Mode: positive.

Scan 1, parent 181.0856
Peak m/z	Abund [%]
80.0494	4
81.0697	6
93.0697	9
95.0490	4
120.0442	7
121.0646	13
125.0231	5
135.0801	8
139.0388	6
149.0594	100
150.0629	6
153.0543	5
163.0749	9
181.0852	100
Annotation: The ion is C10H13O3+. Observed at 2.8 min.
Fragment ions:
- 81.0697: C6H9+
- 93.0697: C7H9+
- 95.0490: C6H7O+
- 121.0646: C8H9O+
- 125.0231: C6H5O3+
- 135.0801: C9H11O+
- 139.0388: C7H7O3+
- 149.0594: C9H9O2+
- 153.0543: C8H9O3+
- 163.0749: C10H11O2+
- 181.0852: precursor

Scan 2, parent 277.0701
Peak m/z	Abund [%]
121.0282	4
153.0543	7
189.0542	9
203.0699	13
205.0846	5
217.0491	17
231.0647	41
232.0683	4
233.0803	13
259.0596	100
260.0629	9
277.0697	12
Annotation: Ion C14H13O6+, likely [M+H]+ of C14H12O6; structure open. Observed at 2.5 min.
Fragment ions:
- 121.0282: C7H5O2+
- 153.0543: C8H9O3+
- 189.0542: C11H9O3+
- 203.0699: C12H11O3+
- 205.0846: C12H13O3+
- 217.0491: C12H9O4+
- 231.0647: C13H11O4+
- 233.0803: C13H13O4+
- 259.0596: C14H11O5+
- 277.0697: precursor

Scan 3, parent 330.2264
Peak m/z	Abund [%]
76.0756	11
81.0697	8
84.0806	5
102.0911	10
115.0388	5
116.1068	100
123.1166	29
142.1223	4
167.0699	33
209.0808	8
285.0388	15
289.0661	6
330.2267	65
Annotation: Ion C17H32NO5+, likely [M+H]+ of C17H31NO5; structure open. Class: Fatty Acyls. Observed at 2.9 min.
Ranked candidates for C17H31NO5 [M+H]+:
- COCCN1C(C)(C)CC(OC(=O)CCCC(=O)O)CC1(C)C (in silico): 0.09
- COCCN1C(C)(C)CC(OC(=O)CCC(=O)OC)CC1(C)C (in silico): 0.06
- not listed: 0.85
Fragment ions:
- 76.0756: C3H10NO+
- 81.0697: C6H9+
- 84.0806: C5H10N+
- 102.0911: C5H12NO+
- 115.0388: C5H7O3+
- 116.1068: C6H14NO+
- 123.1166: C9H15+
- 142.1223: C8H16NO+
- 167.0699: C9H11O3+
- 330.2267: precursor

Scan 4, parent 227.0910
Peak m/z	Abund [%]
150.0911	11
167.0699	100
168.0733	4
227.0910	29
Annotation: Ion C11H15O5+, likely [M+H]+ of C11H14O5; structure open. Observed at 3.1 min.
Fragment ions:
- 167.0699: C9H11O3+
- 227.0910: precursor

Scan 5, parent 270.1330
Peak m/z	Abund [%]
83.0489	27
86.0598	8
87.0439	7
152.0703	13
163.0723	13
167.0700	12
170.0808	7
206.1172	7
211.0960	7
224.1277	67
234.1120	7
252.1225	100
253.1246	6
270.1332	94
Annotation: Ion C13H20NO5+, likely [M+H]+ of C13H19NO5; structure open. Observed at 3.3 min.
Fragment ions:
- 83.0489: C5H7O+
- 86.0598: C4H8NO+
- 87.0439: C4H7O2+
- 152.0703: C8H10NO2+
- 167.0700: C9H11O3+
- 170.0808: C8H12NO3+
- 206.1172: C12H16NO2+
- 211.0960: C11H15O4+
- 224.1277: C12H18NO3+
- 234.1120: C13H16NO3+
- 252.1225: C13H18NO4+
- 270.1332: precursor

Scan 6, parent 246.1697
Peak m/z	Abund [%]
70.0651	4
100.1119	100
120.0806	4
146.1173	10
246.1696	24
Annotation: The ion is C12H24NO4+. Class: Carboxylic acids and derivatives. Observed at 3.2 min.
Fragment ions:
- 70.0651: C4H8N+
- 100.1119: C6H14N+
- 120.0806: C8H10N+
- 146.1173: C7H16NO2+
- 246.1696: precursor

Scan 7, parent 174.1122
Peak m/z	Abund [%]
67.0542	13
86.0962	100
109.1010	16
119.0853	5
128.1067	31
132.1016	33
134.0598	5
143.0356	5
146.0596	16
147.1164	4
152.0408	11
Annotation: C8H15NO3, [M+H]+: N-acetyl-l-leucine or an isomer (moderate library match). CC(=O)NC(CC(C)C)C(=O)O Alternative with the same formula: N-Acetyl-D-allo-isoleucine (CCC(C)C(NC(C)=O)C(=O)O). (Organic acids and derivatives / Carboxylic acids and derivatives). Observed at 2.5 min.
Fragment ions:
- 86.0962: C5H12N+
- 128.1067: C7H14NO+
- 132.1016: C6H14NO2+

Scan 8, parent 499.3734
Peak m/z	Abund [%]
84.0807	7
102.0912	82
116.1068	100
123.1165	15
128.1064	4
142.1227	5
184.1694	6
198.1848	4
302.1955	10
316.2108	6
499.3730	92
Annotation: Ion C27H51N2O6+, likely [M+H]+ of C27H50N2O6; structure open. Observed at 2.5 min.
Fragment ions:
- 84.0807: C5H10N+
- 102.0912: C5H12NO+
- 116.1068: C6H14NO+
- 123.1165: C9H15+
- 128.1064: C7H14NO+
- 142.1227: C8H16NO+
- 184.1694: C11H22NO+
- 198.1848: C12H24NO+
- 302.1955: C15H28NO5+
- 316.2108: C16H30NO5+
- 499.3730: precursor

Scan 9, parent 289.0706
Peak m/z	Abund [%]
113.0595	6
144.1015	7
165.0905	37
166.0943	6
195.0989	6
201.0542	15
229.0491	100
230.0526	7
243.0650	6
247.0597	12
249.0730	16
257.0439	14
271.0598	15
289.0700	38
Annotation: The ion is C15H13O6+. Observed at 3.2 min.
Fragment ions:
- 201.0542: C12H9O3+
- 229.0491: C13H9O4+
- 243.0650: C14H11O4+
- 247.0597: C13H11O5+
- 257.0439: C14H9O5+
- 271.0598: C15H11O5+
- 289.0700: precursor

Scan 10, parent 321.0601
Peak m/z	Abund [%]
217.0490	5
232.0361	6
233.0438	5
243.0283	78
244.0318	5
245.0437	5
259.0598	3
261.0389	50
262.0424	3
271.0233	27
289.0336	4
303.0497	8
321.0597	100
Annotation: Ion C15H13O8+, likely [M+H]+ of C15H12O8; structure open. Observed at 3.4 min.
Ranked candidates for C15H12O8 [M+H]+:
- COC(=O)C1OC(=O)c2c(cc3oc(C)cc(=O)c3c2O)C1O: 0.25
- COC(=O)C1(O)c2c(oc3cccc(O)c3c2=O)OC=CC1O (in silico): 0.03
- not listed: 0.72
Fragment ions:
- 217.0490: C12H9O4+
- 233.0438: C12H9O5+
- 243.0283: C13H7O5+
- 245.0437: C13H9O5+
- 259.0598: C14H11O5+
- 261.0389: C13H9O6+
- 289.0336: C14H9O7+
- 303.0497: C15H11O7+
- 321.0597: precursor

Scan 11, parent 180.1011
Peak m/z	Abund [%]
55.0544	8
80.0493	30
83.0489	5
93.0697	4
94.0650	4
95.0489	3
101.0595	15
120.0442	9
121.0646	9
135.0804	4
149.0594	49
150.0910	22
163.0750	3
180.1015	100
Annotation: The ion is C10H14NO2+. Observed at 2.8 min.
Fragment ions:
- 55.0544: C4H7+
- 80.0493: C5H6N+
- 83.0489: C5H7O+
- 93.0697: C7H9+
- 94.0650: C6H8N+
- 95.0489: C6H7O+
- 101.0595: C5H9O2+
- 120.0442: C7H6NO+
- 121.0646: C8H9O+
- 135.0804: C9H11O+
- 149.0594: C9H9O2+
- 150.0910: C9H12NO+
- 163.0750: C10H11O2+
- 180.1015: precursor

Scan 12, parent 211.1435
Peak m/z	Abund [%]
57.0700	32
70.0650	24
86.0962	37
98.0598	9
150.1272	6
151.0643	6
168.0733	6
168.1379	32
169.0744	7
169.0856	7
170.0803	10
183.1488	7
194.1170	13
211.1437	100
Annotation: The ion is C11H19N2O2+. Observed at 3.0 min.
Fragment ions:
- 57.0700: C4H9+
- 70.0650: C4H8N+
- 86.0962: C5H12N+
- 98.0598: C5H8NO+
- 150.1272: C10H16N+
- 168.1379: C10H18NO+
- 183.1488: C10H19N2O+
- 194.1170: C11H16NO2+
- 211.1437: precursor

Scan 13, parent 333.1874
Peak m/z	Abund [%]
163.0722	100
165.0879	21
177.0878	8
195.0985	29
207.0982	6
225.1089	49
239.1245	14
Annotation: Ion C12H25N6O5+, likely [M+H]+ of C12H24N6O5; structure open. Observed at 3.3 min.
Ranked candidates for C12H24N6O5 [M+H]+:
- COCN(COC)c1nc(NCO)nc(N(COC)COC)n1: 0.47
- COCNc1nc(N(CO)COC)nc(N(COC)COC)n1: 0.30
- not listed: 0.23
Fragment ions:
- 163.0722: C6H7N6+
- 165.0879: C6H9N6+
- 177.0878: C7H9N6+
- 239.1245: C9H15N6O2+

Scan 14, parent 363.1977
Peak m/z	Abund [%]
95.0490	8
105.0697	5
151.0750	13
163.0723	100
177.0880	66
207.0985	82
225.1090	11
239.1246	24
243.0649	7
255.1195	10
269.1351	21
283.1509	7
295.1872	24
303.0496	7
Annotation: Ion C13H27N6O6+, likely [M+H]+ of C13H26N6O6; structure open. Class: Organonitrogen compounds. Observed at 3.4 min.
Ranked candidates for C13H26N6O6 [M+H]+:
- COCN(CO)c1nc(N(CO)COC)nc(N(COC)COC)n1: 0.46
- COCN(COC)c1nc(N(CO)CO)nc(N(COC)COC)n1: 0.23
- not listed: 0.31
Fragment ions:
- 95.0490: C6H7O+
- 105.0697: C8H9+
- 151.0750: C9H11O2+
- 163.0723: C6H7N6+
- 177.0880: C7H9N6+
- 269.1351: C10H17N6O3+
- 283.1509: C11H19N6O3+

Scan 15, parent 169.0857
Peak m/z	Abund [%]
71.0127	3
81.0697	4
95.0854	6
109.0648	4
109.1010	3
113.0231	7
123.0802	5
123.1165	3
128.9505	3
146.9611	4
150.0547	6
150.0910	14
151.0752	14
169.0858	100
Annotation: The ion is C9H13O3+. Observed at 3.1 min.
Ranked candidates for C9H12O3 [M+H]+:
- methylhexahydrophthalic anhydride, CC12CCCCC1C(=O)OC2=O: 0.06
- 5-methyl-3a,4,5,6,7,7a-hexahydro-2-benzofuran-1,3-dione, CC1CCC2C(=O)OC(=O)C2C1: 0.04
- 3-hydroxy-4-(3-methylbut-2-enyl)-2H-furan-5-one, CC(C)=CCC1=C(O)COC1=O: 0.04
- 4-methyl-2-oxaspiro[4.4]nonane-1,9-dione, CC1COC(=O)C12CCCC2=O: 0.03
- not listed: 0.83
Fragment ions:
- 71.0127: C3H3O2+
- 81.0697: C6H9+
- 95.0854: C7H11+
- 109.0648: C7H9O+
- 113.0231: C5H5O3+
- 123.0802: C8H11O+
- 151.0752: C9H11O2+
- 169.0858: precursor

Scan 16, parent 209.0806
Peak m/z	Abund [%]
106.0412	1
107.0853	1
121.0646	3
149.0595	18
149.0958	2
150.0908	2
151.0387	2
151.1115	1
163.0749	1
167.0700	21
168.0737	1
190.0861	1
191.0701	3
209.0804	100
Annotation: The ion is C11H13O4+. Observed at 3.1 min.
Fragment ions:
- 107.0853: C8H11+
- 121.0646: C8H9O+
- 149.0595: C9H9O2+
- 151.0387: C8H7O3+
- 163.0749: C10H11O2+
- 167.0700: C9H11O3+
- 191.0701: C11H11O3+
- 209.0804: precursor

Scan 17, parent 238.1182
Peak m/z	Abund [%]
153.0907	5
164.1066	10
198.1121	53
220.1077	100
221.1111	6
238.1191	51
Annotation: Tentative composition C11H16N3O3+. Observed at 2.5 min.
Fragment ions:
- 153.0907: C9H13O2+
- 164.1066: C10H14NO+
- 198.1121: C10H16NO3+
- 220.1077: C11H14N3O2+
- 238.1191: precursor

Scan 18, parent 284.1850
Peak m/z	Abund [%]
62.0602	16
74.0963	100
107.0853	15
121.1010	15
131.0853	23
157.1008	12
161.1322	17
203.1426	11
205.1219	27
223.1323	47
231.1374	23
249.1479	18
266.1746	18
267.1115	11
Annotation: The ion is C15H26NO4+. Observed at 3.4 min.
Fragment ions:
- 62.0602: C2H8NO+
- 74.0963: C4H12N+
- 107.0853: C8H11+
- 121.1010: C9H13+
- 131.0853: C10H11+
- 157.1008: C12H13+
- 161.1322: C12H17+
- 203.1426: C14H19O+
- 205.1219: C13H17O2+
- 223.1323: C13H19O3+
- 231.1374: C15H19O2+
- 249.1479: C15H21O3+
- 266.1746: C15H24NO3+

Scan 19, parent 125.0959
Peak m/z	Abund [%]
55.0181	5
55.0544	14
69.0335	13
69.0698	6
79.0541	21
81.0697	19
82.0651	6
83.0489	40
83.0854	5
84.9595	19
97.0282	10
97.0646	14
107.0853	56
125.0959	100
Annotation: The ion is C8H13O+. Possibly formed in the source. Observed at 3.4 min.
Fragment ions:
- 55.0181: C3H3O+
- 55.0544: C4H7+
- 69.0335: C4H5O+
- 69.0698: C5H9+
- 79.0541: C6H7+
- 81.0697: C6H9+
- 83.0489: C5H7O+
- 83.0854: C6H11+
- 97.0646: C6H9O+
- 107.0853: C8H11+
- 125.0959: precursor

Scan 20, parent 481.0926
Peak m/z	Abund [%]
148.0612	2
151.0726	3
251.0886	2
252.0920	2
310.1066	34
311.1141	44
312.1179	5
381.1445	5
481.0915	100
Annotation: Not annotated. Observed at 2.5 min.

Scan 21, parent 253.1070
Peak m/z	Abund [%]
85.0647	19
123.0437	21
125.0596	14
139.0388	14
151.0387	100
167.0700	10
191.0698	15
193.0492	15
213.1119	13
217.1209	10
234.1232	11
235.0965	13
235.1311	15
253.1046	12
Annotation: Ion C13H17O5+, likely [M+H]+ of C13H16O5; structure open. Observed at 3.2 min.
Fragment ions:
- 85.0647: C5H9O+
- 123.0437: C7H7O2+
- 125.0596: C7H9O2+
- 139.0388: C7H7O3+
- 151.0387: C8H7O3+
- 167.0700: C9H11O3+
- 191.0698: C11H11O3+
- 193.0492: C10H9O4+
- 235.0965: C13H15O4+
- 253.1046: precursor

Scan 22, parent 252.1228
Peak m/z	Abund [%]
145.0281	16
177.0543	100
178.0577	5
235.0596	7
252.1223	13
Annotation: The ion is C13H18NO4+. Class: Cinnamic acids and derivatives. Observed at 2.9 min.
Fragment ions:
- 177.0543: C10H9O3+
- 252.1223: precursor

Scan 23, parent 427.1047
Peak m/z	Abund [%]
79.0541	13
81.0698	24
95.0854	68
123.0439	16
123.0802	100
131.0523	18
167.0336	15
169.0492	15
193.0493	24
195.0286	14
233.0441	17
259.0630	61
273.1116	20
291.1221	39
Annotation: Ion C19H23O9S+, likely [M+H]+ of C19H22O9S; structure open. Class: Macrolides and analogues. Observed at 3.1 min.
Ranked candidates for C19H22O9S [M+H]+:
- CC1CCCC(S(=O)CC(=O)C(=O)O)CC(=O)c2c(O)cc(O)cc2CC(=O)O1 (in silico): 0.07
- Cyclosulfoxicurvularin, CC1CCCC2C(C(=O)c3c(O)cc(O)cc3CC(=O)O1)C(O)(C(=O)O)C[S+]2[O-]: 0.05
- not listed: 0.88
Fragment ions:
- 79.0541: C6H7+
- 81.0698: C6H9+
- 95.0854: C7H11+
- 123.0439: C7H7O2+
- 123.0802: C8H11O+
- 131.0523: C6H11OS+
- 167.0336: C8H7O4+
- 169.0492: C8H9O4+
- 193.0493: C10H9O4+
- 195.0286: C9H7O5+
- 233.0441: C12H9O5+
- 259.0630: C11H15O5S+
- 273.1116: C16H17O4+
- 291.1221: C16H19O5+

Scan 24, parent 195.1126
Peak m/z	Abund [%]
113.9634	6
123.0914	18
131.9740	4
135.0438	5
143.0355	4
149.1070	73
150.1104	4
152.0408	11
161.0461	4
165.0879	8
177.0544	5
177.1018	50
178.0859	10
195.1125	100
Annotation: The ion is C10H15N2O2+. Observed at 2.6 min.
Ranked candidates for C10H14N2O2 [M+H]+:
- 3-ethyl-4-(1H-imidazol-5-ylmethyl)oxolan-2-one, CCC1C(=O)OCC1Cc1cnc[nH]1: 0.11
- Laccarin, CC(O)=C1C(O)=NC2C1=NCCC2C: 0.07
- 3-(4,5,6,7-tetrahydro-1H-benzimidazol-2-yl)propanoic acid, O=C(O)CCc1nc2c([nH]1)CCCC2: 0.04
- not listed: 0.78
Fragment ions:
- 123.0914: C7H11N2+
- 135.0438: C8H7O2+
- 149.1070: C9H13N2+
- 177.1018: C10H13N2O+
- 178.0859: C10H12NO2+
- 195.1125: precursor

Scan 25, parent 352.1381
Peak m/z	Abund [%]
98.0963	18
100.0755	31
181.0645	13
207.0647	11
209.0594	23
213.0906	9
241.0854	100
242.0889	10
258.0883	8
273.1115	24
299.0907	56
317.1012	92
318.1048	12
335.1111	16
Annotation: The ion is C17H22NO7+. Observed at 3.3 min.
Fragment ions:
- 181.0645: C13H9O+
- 207.0647: C11H11O4+
- 209.0594: C14H9O2+
- 213.0906: C14H13O2+
- 241.0854: C15H13O3+
- 273.1115: C16H17O4+
- 299.0907: C17H15O5+
- 317.1012: C17H17O6+
- 335.1111: C17H19O7+

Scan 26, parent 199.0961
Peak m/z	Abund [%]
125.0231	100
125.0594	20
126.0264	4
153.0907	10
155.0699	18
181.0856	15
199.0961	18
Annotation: The ion is C10H15O4+. Class: Pyrans. Observed at 2.9 min.
Fragment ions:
- 125.0231: C6H5O3+
- 125.0594: C7H9O2+
- 153.0907: C9H13O2+
- 155.0699: C8H11O3+
- 181.0856: C10H13O3+
- 199.0961: precursor

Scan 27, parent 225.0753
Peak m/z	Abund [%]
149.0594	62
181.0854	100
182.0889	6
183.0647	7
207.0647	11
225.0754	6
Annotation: Ion C11H13O5+, likely [M+H]+ of C11H12O5; structure open. Observed at 2.7 min.
Fragment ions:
- 149.0594: C9H9O2+
- 181.0854: C10H13O3+
- 183.0647: C9H11O4+
- 207.0647: C11H11O4+
- 225.0754: precursor

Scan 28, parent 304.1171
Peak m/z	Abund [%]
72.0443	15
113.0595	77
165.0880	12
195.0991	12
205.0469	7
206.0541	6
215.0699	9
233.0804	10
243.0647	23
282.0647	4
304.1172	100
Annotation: Tentative composition C16H18NO5+. Observed at 3.2 min.
Fragment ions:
- 72.0443: C3H6NO+
- 113.0595: C6H9O2+
- 215.0699: C13H11O3+
- 233.0804: C13H13O4+
- 243.0647: C14H11O4+
- 304.1172: precursor

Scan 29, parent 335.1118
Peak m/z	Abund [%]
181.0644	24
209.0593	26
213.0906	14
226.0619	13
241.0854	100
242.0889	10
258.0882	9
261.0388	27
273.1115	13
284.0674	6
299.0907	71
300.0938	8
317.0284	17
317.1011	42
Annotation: The ion is C17H19O7+. Observed at 3.3 min.
Fragment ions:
- 181.0644: C13H9O+
- 209.0593: C14H9O2+
- 213.0906: C14H13O2+
- 226.0619: C14H10O3+•
- 241.0854: C15H13O3+
- 261.0388: C13H9O6+
- 273.1115: C16H17O4+
- 299.0907: C17H15O5+
- 317.1011: C17H17O6+

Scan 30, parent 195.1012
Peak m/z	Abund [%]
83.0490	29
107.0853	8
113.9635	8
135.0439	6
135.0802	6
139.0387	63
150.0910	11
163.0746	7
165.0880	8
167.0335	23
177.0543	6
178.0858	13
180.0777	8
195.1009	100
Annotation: The ion is C11H15O3+. Observed at 3.4 min.
Fragment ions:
- 83.0490: C5H7O+
- 107.0853: C8H11+
- 135.0439: C8H7O2+
- 135.0802: C9H11O+
- 139.0387: C7H7O3+
- 163.0746: C10H11O2+
- 180.0777: C10H12O3+•
- 195.1009: precursor

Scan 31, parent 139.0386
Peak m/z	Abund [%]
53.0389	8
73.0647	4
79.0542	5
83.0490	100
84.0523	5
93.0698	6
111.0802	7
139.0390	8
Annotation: The ion is C7H7O3+. Observed at 3.3 min.
Fragment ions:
- 53.0389: C4H5+
- 83.0490: C5H7O+
- 139.0390: precursor

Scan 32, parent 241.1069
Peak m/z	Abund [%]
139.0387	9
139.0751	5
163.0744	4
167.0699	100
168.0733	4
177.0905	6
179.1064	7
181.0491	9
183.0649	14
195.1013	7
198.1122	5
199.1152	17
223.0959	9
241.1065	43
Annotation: Ion C12H17O5+, likely [M+H]+ of C12H16O5; structure open. Observed at 3.3 min.
Fragment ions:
- 139.0387: C7H7O3+
- 139.0751: C8H11O2+
- 163.0744: C10H11O2+
- 167.0699: C9H11O3+
- 177.0905: C11H13O2+
- 179.1064: C11H15O2+
- 181.0491: C9H9O4+
- 183.0649: C9H11O4+
- 195.1013: C11H15O3+
- 223.0959: C12H15O4+
- 241.1065: precursor

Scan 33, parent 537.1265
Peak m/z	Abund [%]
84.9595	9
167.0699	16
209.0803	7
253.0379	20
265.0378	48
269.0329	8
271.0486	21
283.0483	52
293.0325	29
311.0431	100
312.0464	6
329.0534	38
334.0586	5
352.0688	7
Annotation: Not annotated. Observed at 2.9 min.

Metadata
Species: Alternaria
Mass spectrometer: Q Exactive
Study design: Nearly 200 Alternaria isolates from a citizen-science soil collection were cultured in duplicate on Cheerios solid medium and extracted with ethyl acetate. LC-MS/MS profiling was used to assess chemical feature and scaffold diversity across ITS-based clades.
Material: fungal culture extract
Time: 3 weeks
Extract: ethyl acetate
Method: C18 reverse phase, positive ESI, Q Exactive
Study: Chemical and Genetic Fungal Diversity
Keywords: LCMS, ALTERNARIA
MassIVE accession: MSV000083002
